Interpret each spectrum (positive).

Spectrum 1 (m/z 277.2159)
[67.0547:8] [C5H7+] [79.0545:8] [C6H7+] [81.0703:9] [C6H9+] [83.0861:7] [C6H11+] [93.0701:19] [C7H9+] [95.0858:9] [C7H11+] [107.0856:13] [C8H11+] [109.1011:7] [C8H13+] [121.1011:16] [C9H13+] [133.1011:6] [C10H13+] [135.1167:28] [C10H15+] [147.1167:6] [C11H15+] [149.1323:16] [C11H17+] [277.2157:100] [C18H29O2+ precursor]
Interpretation: Composition C18H29O2+; not identified further. RT = 14.0 min

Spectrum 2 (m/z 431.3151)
[69.0704:26] [C5H9+] [73.0652:4] [C4H9O+] [97.0650:12] [C6H9O+] [115.0754:27] [C6H11O2+] [121.1010:5] [C9H13+] [251.1789:9] [269.1892:24] [C19H25O+] [281.2253:14] [C21H29+] [287.1999:66] [C19H27O2+] [299.2363:15] [C21H31O+] [317.2469:30] [C21H33O2+] [395.2934:14] [C27H39O2+ (loss of 2 H2O)] [413.3041:41] [C27H41O3+ (loss of H2O)] [431.3149:100] [C27H43O4+ precursor]
Interpretation: Composition C27H43O4+; not identified further. RT = 14.0 min

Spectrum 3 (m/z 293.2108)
[95.0509:2] [99.0822:2] [121.1026:2] [151.1114:9] [C10H15O+] [163.1114:6] [C11H15O+] [177.1273:4] [229.1938:2] [237.1481:3] [247.2052:18] [C17H27O+ (loss of CH2O2)] [257.1897:6] [C18H25O+ (loss of 2 H2O)] [275.2000:100] [C18H27O2+ (loss of H2O)] [276.0962:7] [293.2102:48] [C18H29O3+ precursor]
Interpretation: C18H29O3+; most likely C18H28O3 as [M+H]+. No structure assigned. RT = 14.1 min

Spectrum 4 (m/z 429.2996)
[67.8997:4] [69.0704:6] [C5H9+] [97.0649:5] [C6H9O+] [113.0598:9] [C6H9O2+] [251.1794:6] [C19H23+] [267.1735:16] [C19H23O+] [269.1895:15] [C19H25O+] [285.1838:10] [C19H25O2+] [287.2002:24] [C19H27O2+] [299.2355:5] [317.2463:5] [C21H33O2+] [393.2784:18] [C27H37O2+ (loss of 2 H2O)] [411.2886:36] [C27H39O3+ (loss of H2O)] [429.2994:100] [C27H41O4+ precursor]
Interpretation: Composition C27H41O4+; not identified further. RT = 14.1 min

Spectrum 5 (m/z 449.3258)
[69.0703:12] [C5H9+] [115.0754:11] [C6H11O2+] [125.0959:8] [C8H13O+] [251.1798:6] [269.1884:15] [281.2265:5] [287.2002:48] [C19H27O2+] [299.2364:7] [C21H31O+] [305.2096:34] [317.2467:14] [C21H33O2+] [395.2894:8] [413.3035:27] [C27H41O3+ (loss of 2 H2O)] [431.3148:65] [C27H43O4+ (loss of H2O)] [449.3265:100] [C27H45O5+ precursor]
Interpretation: Composition C27H45O5+; not identified further. RT = 14.2 min

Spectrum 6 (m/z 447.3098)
[69.0704:18] [C5H9+] [97.0649:6] [C6H9O+] [115.0754:10] [C6H11O2+] [125.0962:11] [C8H13O+] [181.1220:6] [C11H17O2+] [229.1586:10] [C16H21O+] [267.1737:52] [269.1902:7] [C19H25O+] [285.1844:31] [C19H25O2+] [297.2206:16] [C21H29O+] [393.2776:29] [C27H37O2+ (loss of 3 H2O)] [411.2883:57] [C27H39O3+ (loss of 2 H2O)] [429.2992:53] [C27H41O4+ (loss of H2O)] [447.3098:100] [C27H43O5+ precursor]
Interpretation: Composition C27H43O5+; not identified further. RT = 14.2 min

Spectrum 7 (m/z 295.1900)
[71.0860:5] [C5H11+] [81.0704:5] [C6H9+] [99.0806:7] [C6H11O+] [111.0441:7] [C6H7O2+] [121.1011:5] [C9H13+] [135.1165:5] [C10H15+] [137.0595:54] [C8H9O2+] [203.1794:6] [C15H23+ (loss of C2H4O4)] [231.1739:13] [C16H23O+ (loss of CH2O2 + H2O)] [249.1841:14] [C16H25O2+ (loss of CH2O2)] [277.1791:100] [C17H25O3+ (loss of H2O)] [277.2144:18] [278.2185:5] [295.1898:20] [C17H27O4+ precursor]
Interpretation: C17H27O4+; most likely C17H26O4 as [M+H]+. No structure assigned. RT = 14.2 min

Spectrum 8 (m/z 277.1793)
[81.0702:7] [C6H9+] [93.0701:7] [C7H9+] [95.0858:6] [C7H11+] [107.0857:7] [C8H11+] [111.0441:14] [C6H7O2+] [121.1012:11] [C9H13+] [135.1166:13] [C10H15+] [137.0595:100] [C8H9O2+] [147.1166:6] [C11H15+] [149.1324:7] [C11H17+] [203.1790:9] [C15H23+ (loss of C2H2O3)] [231.1740:15] [C16H23O+ (loss of CH2O2)] [249.1843:14] [C16H25O2+ (loss of CO)] [277.1795:35] [C17H25O3+ precursor]
Interpretation: Composition C17H25O3+; not identified further. Possibly an in-source product of scan 7. RT = 14.2 min

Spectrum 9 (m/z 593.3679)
[71.0495:5] [C4H7O+] [85.0288:4] [C4H5O2+] [111.0439:3] [113.0599:4] [251.1795:4] [C19H23+] [269.1894:14] [C19H25O+] [281.2258:6] [C21H29+] [287.1995:13] [C19H27O2+] [299.2359:7] [C21H31O+] [375.2674:4] [393.2781:16] [411.2885:29] [C27H39O3+] [429.2992:100] [C27H41O4+] [447.3088:10] [C27H43O5+]
Interpretation: Composition C33H53O9+; not identified further. RT = 14.2 min

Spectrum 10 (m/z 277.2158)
[79.0546:6] [C6H7+] [81.0703:11] [C6H9+] [93.0701:13] [C7H9+] [95.0858:7] [C7H11+] [107.0857:10] [C8H11+] [111.0441:8] [C6H7O2+] [121.1012:17] [C9H13+] [133.1010:6] [C10H13+] [135.1166:24] [C10H15+] [137.0595:56] [C8H9O2+] [149.1322:12] [C11H17+] [231.1739:10] [C16H23O+ (loss of C2H6O)] [249.1848:9] [C16H25O2+ (loss of C2H4)] [277.2152:100] [C18H29O2+ precursor]
Interpretation: Composition C18H29O2+; not identified further. RT = 14.2 min

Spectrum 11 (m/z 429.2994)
[71.0497:11] [C4H7O+] [113.0599:15] [C6H9O2+] [123.0805:5] [C8H11O+] [179.1061:5] [C11H15O2+] [251.1790:13] [C19H23+] [269.1893:30] [C19H25O+] [281.2260:9] [C21H29+] [287.2000:35] [C19H27O2+] [299.2365:10] [C21H31O+] [317.2474:6] [C21H33O2+] [375.2665:4] [393.2781:27] [C27H37O2+ (loss of 2 H2O)] [411.2887:46] [C27H39O3+ (loss of H2O)] [429.2993:100] [C27H41O4+ precursor]
Interpretation: Composition C27H41O4+; not identified further. RT = 14.3 min

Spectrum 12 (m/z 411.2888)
[71.0497:7] [C4H7O+] [95.0858:6] [C7H11+] [97.0652:6] [C6H9O+] [113.0598:12] [C6H9O2+] [121.1010:6] [C9H13+] [123.0804:6] [C8H11O+] [173.0956:5] [C12H13O+] [251.1787:10] [C19H23+] [269.1893:45] [C19H25O+] [299.2357:6] [353.2468:6] [C24H33O2+ (loss of C3H6O)] [375.2674:7] [C27H35O+ (loss of 2 H2O)] [393.2779:25] [C27H37O2+ (loss of H2O)] [411.2885:100] [C27H39O3+ precursor]
Interpretation: Composition C27H39O3+; not identified further. Possibly an in-source product of scan 11. RT = 14.3 min

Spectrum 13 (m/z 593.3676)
[85.0290:4] [113.0599:5] [C6H9O2+] [251.1791:3] [269.1896:14] [C19H25O+] [281.2257:5] [C21H29+] [287.1997:12] [C19H27O2+] [299.2375:3] [305.2107:3] [317.2456:4] [393.2798:12] [411.2888:32] [C27H39O3+] [429.2990:100] [C27H41O4+] [447.3120:11] [552.3299:10] [C30H48O9+•]
Interpretation: Composition C33H53O9+; not identified further. RT = 14.4 min

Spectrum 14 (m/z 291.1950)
[57.0341:100] [C3H5O+] [85.0651:34] [C5H9O+] [91.0545:42] [C7H7+] [95.0494:26] [C6H7O+] [109.0649:39] [C7H9O+] [117.0700:40] [C9H9+] [119.0855:26] [C9H11+] [131.0855:40] [C10H11+] [145.1011:52] [C11H13+] [147.0802:42] [C10H11O+] [157.1010:32] [C12H13+] [217.1583:77] [C15H21O+ (loss of C3H6O2)] [273.1843:86] [C18H25O2+ (loss of H2O)] [291.1969:62] [C18H27O3+ precursor]
Interpretation: Composition C18H27O3+; not identified further. RT = 14.4 min

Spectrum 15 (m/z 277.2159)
[67.0547:7] [C5H7+] [69.0703:6] [C5H9+] [79.0546:11] [C6H7+] [81.0703:11] [C6H9+] [93.0702:24] [C7H9+] [95.0858:9] [C7H11+] [107.0856:19] [C8H11+] [109.1012:8] [C8H13+] [121.1011:29] [C9H13+] [133.1010:6] [C10H13+] [135.1166:36] [C10H15+] [147.1166:4] [C11H15+] [149.1322:16] [C11H17+] [277.2155:100] [C18H29O2+ precursor]
Interpretation: Composition C18H29O2+; not identified further. RT = 14.4 min

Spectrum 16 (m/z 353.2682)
[67.0548:11] [C5H7+] [81.0702:16] [C6H9+] [95.0858:17] [C7H11+] [109.1011:10] [C8H13+] [121.1011:12] [C9H13+] [123.1169:9] [C9H15+] [135.1168:12] [C10H15+] [149.1324:14] [C11H17+] [163.1474:15] [C12H19+] [173.1322:9] [C13H17+] [243.2101:33] [C18H27+] [261.2207:100] [C18H29O+ (loss of C3H8O3)] [335.2578:10] [C21H35O3+ (loss of H2O)] [353.2675:52] [C21H37O4+ precursor]
Interpretation: [M+H]+ of MG 18:3, C21H36O4. RT = 14.5 min

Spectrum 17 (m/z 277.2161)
[81.0703:9] [C6H9+] [93.0702:10] [C7H9+] [95.0858:8] [C7H11+] [107.0856:10] [C8H11+] [109.1012:5] [C8H13+] [121.1012:15] [C9H13+] [135.1166:15] [C10H15+] [149.1324:9] [C11H17+] [179.1429:5] [C12H19O+ (loss of C6H10O)] [231.2108:5] [C17H27+ (loss of CH2O2)] [241.1948:7] [C18H25+ (loss of 2 H2O)] [249.2209:15] [C17H29O+ (loss of CO)] [259.2053:10] [C18H27O+ (loss of H2O)] [277.2155:100] [C18H29O2+ precursor]
Interpretation: Composition C18H29O2+; not identified further. RT = 14.6 min

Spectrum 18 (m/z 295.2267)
[57.0703:7] [C4H9+] [71.0860:4] [C5H11+] [81.0702:5] [C6H9+] [99.0806:4] [C6H11O+] [109.1013:4] [C8H13+] [156.1377:10] [179.1430:7] [C12H19O+] [231.2094:5] [241.1946:8] [C18H25+ (loss of 3 H2O)] [249.2206:17] [C17H29O+ (loss of CH2O2)] [259.2048:8] [C18H27O+ (loss of 2 H2O)] [277.2158:100] [C18H29O2+ (loss of H2O)] [278.0903:26] [295.2261:67] [C18H31O3+ precursor]
Interpretation: Composition C18H31O3+; not identified further. RT = 14.6 min

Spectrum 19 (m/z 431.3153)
[67.8947:5] [69.0704:21] [C5H9+] [97.0650:10] [C6H9O+] [115.0754:21] [C6H11O2+] [121.1010:5] [C9H13+] [251.1790:9] [269.1896:23] [C19H25O+] [281.2258:13] [C21H29+] [287.2000:56] [C19H27O2+] [299.2364:13] [C21H31O+] [317.2469:22] [C21H33O2+] [395.2940:17] [C27H39O2+ (loss of 2 H2O)] [413.3042:47] [C27H41O3+ (loss of H2O)] [431.3149:100] [C27H43O4+ precursor]
Interpretation: Composition C27H43O4+; not identified further. RT = 14.7 min

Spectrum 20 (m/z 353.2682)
[81.0703:20] [C6H9+] [95.0857:18] [C7H11+] [107.0857:11] [C8H11+] [109.1011:12] [C8H13+] [121.1012:13] [C9H13+] [123.1168:10] [C9H15+] [135.1168:16] [C10H15+] [149.1325:14] [C11H17+] [159.1164:10] [C12H15+] [163.1483:15] [C12H19+] [173.1324:12] [C13H17+] [243.2103:32] [C18H27+] [261.2206:100] [C18H29O+ (loss of C3H8O3)] [353.2670:58] [C21H37O4+ precursor]
Interpretation: [M+H]+ of MG 18:3, C21H36O4. RT = 14.7 min

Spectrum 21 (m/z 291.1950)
[67.0547:13] [C5H7+] [81.0703:14] [C6H9+] [91.0545:16] [C7H7+] [97.1014:21] [C7H13+] [107.0858:13] [C8H11+] [119.0855:18] [C9H11+] [125.0962:22] [C8H13O+] [131.0854:25] [C10H11+] [143.0856:12] [C11H11+] [145.1010:23] [C11H13+] [147.0803:20] [C10H11O+] [189.1118:27] [273.1844:100] [C18H25O2+ (loss of H2O)] [291.1944:54] [C18H27O3+ precursor]
Interpretation: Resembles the [M+H-2H2O]+ spectrum of FA 18:2;O3 (m/z 293.2111); the precursor differs by -H2. Ion formula C18H27O3+. The formula is firmer than the structure. RT = 14.8 min

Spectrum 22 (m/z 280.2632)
[67.0547:12] [C5H7+] [69.0704:13] [C5H9+] [81.0703:26] [C6H9+] [83.0859:18] [C6H11+] [95.0858:31] [C7H11+] [97.1014:15] [C7H13+] [109.1013:26] [C8H13+] [121.1011:11] [C9H13+] [123.1167:17] [C9H15+] [133.1011:12] [C10H13+] [147.1162:11] [C11H15+] [245.2260:51] [C18H29+ (loss of H2O + NH3)] [263.2363:63] [C18H31O+ (loss of NH3)] [280.2628:100] [C18H34NO+ precursor]
Interpretation: Composition C18H34NO+; not identified further. RT = 14.8 min

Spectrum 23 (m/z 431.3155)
[69.0704:22] [C5H9+] [97.0651:9] [C6H9O+] [115.0754:17] [C6H11O2+] [121.1012:4] [C9H13+] [125.0961:4] [C8H13O+] [251.1790:7] [269.1894:23] [C19H25O+] [281.2258:10] [C21H29+] [287.2000:46] [C19H27O2+] [299.2363:11] [C21H31O+] [317.2468:16] [C21H33O2+] [395.2938:16] [C27H39O2+ (loss of 2 H2O)] [413.3043:44] [C27H41O3+ (loss of H2O)] [431.3150:100] [C27H43O4+ precursor]
Interpretation: Composition C27H43O4+; not identified further. RT = 14.9 min

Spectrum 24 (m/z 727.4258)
[69.0702:4] [111.0443:9] [C6H7O2+] [115.0751:7] [C6H11O2+] [251.1790:4] [C19H23+] [269.1898:10] [C19H25O+] [281.2257:5] [C21H29+] [287.2002:18] [C19H27O2+] [299.2365:9] [C21H31O+] [305.2102:4] [317.2468:6] [C21H33O2+] [395.2932:10] [C27H39O2+] [413.3048:33] [C27H41O3+] [431.3148:100] [C27H43O4+] [449.3260:25] [C27H45O5+]
Interpretation: Composition C38H63O13+; not identified further. RT = 14.9 min

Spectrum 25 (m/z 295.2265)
[67.0540:6] [C5H7+] [81.0703:7] [C6H9+] [83.0859:5] [C6H11+] [95.0858:5] [C7H11+] [107.0856:5] [C8H11+] [121.1011:23] [C9H13+] [135.1167:20] [C10H15+] [147.1166:7] [C11H15+] [149.1323:6] [C11H17+] [151.1115:8] [C10H15O+] [241.1948:6] [C18H25+ (loss of 3 H2O)] [259.2051:11] [C18H27O+ (loss of 2 H2O)] [277.2156:100] [C18H29O2+ (loss of H2O)] [295.2264:75] [C18H31O3+ precursor]
Interpretation: Composition C18H31O3+; not identified further. RT = 15.0 min

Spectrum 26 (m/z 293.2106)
[81.0703:11] [C6H9+] [97.0650:18] [C6H9O+] [107.0857:15] [C8H11+] [109.0649:12] [C7H9O+] [119.0856:10] [C9H11+] [121.1013:10] [C9H13+] [133.1010:11] [C10H13+] [149.0959:11] [C10H13O+] [149.1323:13] [C11H17+] [247.2052:13] [C17H27O+ (loss of CH2O2)] [257.1891:9] [C18H25O+ (loss of 2 H2O)] [275.2000:100] [C18H27O2+ (loss of H2O)] [276.0962:54] [293.2094:21] [C18H29O3+ precursor]
Interpretation: Composition C18H29O3+; not identified further. RT = 15.0 min

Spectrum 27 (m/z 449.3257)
[69.0705:11] [C5H9+] [115.0753:10] [C6H11O2+] [125.0961:7] [C8H13O+] [251.1790:10] [269.1892:24] [281.2268:13] [287.1990:31] [299.2368:9] [C21H31O+] [305.2107:17] [C19H29O3+] [317.2467:9] [C21H33O2+] [395.2939:27] [C27H39O2+ (loss of 3 H2O)] [413.3046:68] [C27H41O3+ (loss of 2 H2O)] [431.3146:100] [C27H43O4+ (loss of H2O)] [449.3257:20] [C27H45O5+ precursor]
Interpretation: C27H45O5+; most likely C27H44O5 as [M+H]+. No structure assigned. RT = 15.0 min

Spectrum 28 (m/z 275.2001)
[55.0184:5] [C3H3O+] [81.0701:5] [C6H9+] [95.0856:4] [C7H11+] [97.0650:32] [C6H9O+] [105.0700:6] [C8H9+] [119.0855:8] [C9H11+] [133.1009:11] [C10H13+] [145.1011:4] [C11H13+] [147.1167:8] [C11H15+] [149.0959:4] [C10H13O+] [159.1164:3] [C12H15+] [219.1741:4] [C15H23O+ (loss of C3H4O)] [257.1900:7] [C18H25O+ (loss of H2O)] [275.1999:100] [C18H27O2+ precursor]
Interpretation: Composition C18H27O2+; not identified further. RT = 15.0 min

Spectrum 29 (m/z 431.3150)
[69.0704:15] [C5H9+] [97.0650:8] [C6H9O+] [115.0754:16] [C6H11O2+] [121.1011:5] [C9H13+] [181.1220:5] [C11H17O2+] [251.1781:7] [269.1895:22] [C19H25O+] [281.2259:10] [C21H29+] [287.2002:38] [C19H27O2+] [299.2364:11] [C21H31O+] [317.2470:11] [C21H33O2+] [395.2941:16] [C27H39O2+ (loss of 2 H2O)] [413.3042:49] [C27H41O3+ (loss of H2O)] [431.3148:100] [C27H43O4+ precursor]
Interpretation: Composition C27H43O4+; not identified further. RT = 15.1 min

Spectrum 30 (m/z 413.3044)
[69.0704:10] [C5H9+] [81.0702:4] [C6H9+] [97.0652:4] [C6H9O+] [99.0807:10] [C6H11O+] [115.0753:7] [C6H11O2+] [121.1015:3] [C9H13+] [251.1793:6] [C19H23+] [269.1894:29] [C19H25O+] [281.2261:3] [C21H29+] [287.1993:4] [299.2362:6] [C21H31O+] [377.2827:3] [C27H37O+ (loss of 2 H2O)] [395.2937:16] [C27H39O2+ (loss of H2O)] [413.3042:100] [C27H41O3+ precursor]
Interpretation: Composition C27H41O3+; not identified further. RT = 15.2 min

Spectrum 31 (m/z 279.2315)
[67.0547:33] [C5H7+] [69.0704:6] [C5H9+] [81.0703:59] [C6H9+] [95.0858:64] [C7H11+] [109.1013:29] [C8H13+] [123.1169:26] [C9H15+] [137.1323:24] [C10H17+] [151.1479:8] [C11H19+] [173.1323:10] [195.1376:7] [C12H19O2+ (loss of C6H12)] [209.1532:10] [C13H21O2+ (loss of C5H10)] [223.1688:7] [C14H23O2+ (loss of C4H8)] [261.2212:7] [C18H29O+ (loss of H2O)] [279.2314:100] [C18H31O2+ precursor]
Interpretation: Composition C18H31O2+; not identified further. RT = 15.2 min

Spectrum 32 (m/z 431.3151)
[69.0704:13] [C5H9+] [97.0652:5] [C6H9O+] [99.0807:3] [C6H11O+] [115.0755:9] [C6H11O2+] [251.1787:4] [269.1892:17] [C19H25O+] [281.2254:8] [C21H29+] [287.2000:25] [C19H27O2+] [299.2364:8] [C21H31O+] [317.2451:10] [377.2854:4] [395.2937:16] [C27H39O2+ (loss of 2 H2O)] [413.3041:44] [C27H41O3+ (loss of H2O)] [431.3148:100] [C27H43O4+ precursor]
Interpretation: Composition C27H43O4+; not identified further. RT = 15.2 min

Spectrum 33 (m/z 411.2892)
[71.0496:7] [C4H7O+] [97.0651:5] [C6H9O+] [107.0855:4] [C8H11+] [113.0598:9] [C6H9O2+] [121.1011:4] [C9H13+] [123.0803:6] [C8H11O+] [161.0962:4] [C11H13O+] [251.1789:9] [C19H23+] [269.1894:45] [C19H25O+] [299.2363:6] [C21H31O+] [353.2462:6] [C24H33O2+ (loss of C3H6O)] [375.2677:6] [C27H35O+ (loss of 2 H2O)] [393.2778:27] [C27H37O2+ (loss of H2O)] [411.2885:100] [C27H39O3+ precursor]
Interpretation: Composition C27H39O3+; not identified further. RT = 15.3 min

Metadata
Sample origin: Solanum
Acquired on: Q Exactive Plus
Preparation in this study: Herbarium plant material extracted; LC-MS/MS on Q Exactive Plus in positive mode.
Method: positive mode, Q Exactive Plus
Material: herbarium plant specimen
Study: RFA Herbarium Solanum samples 2018
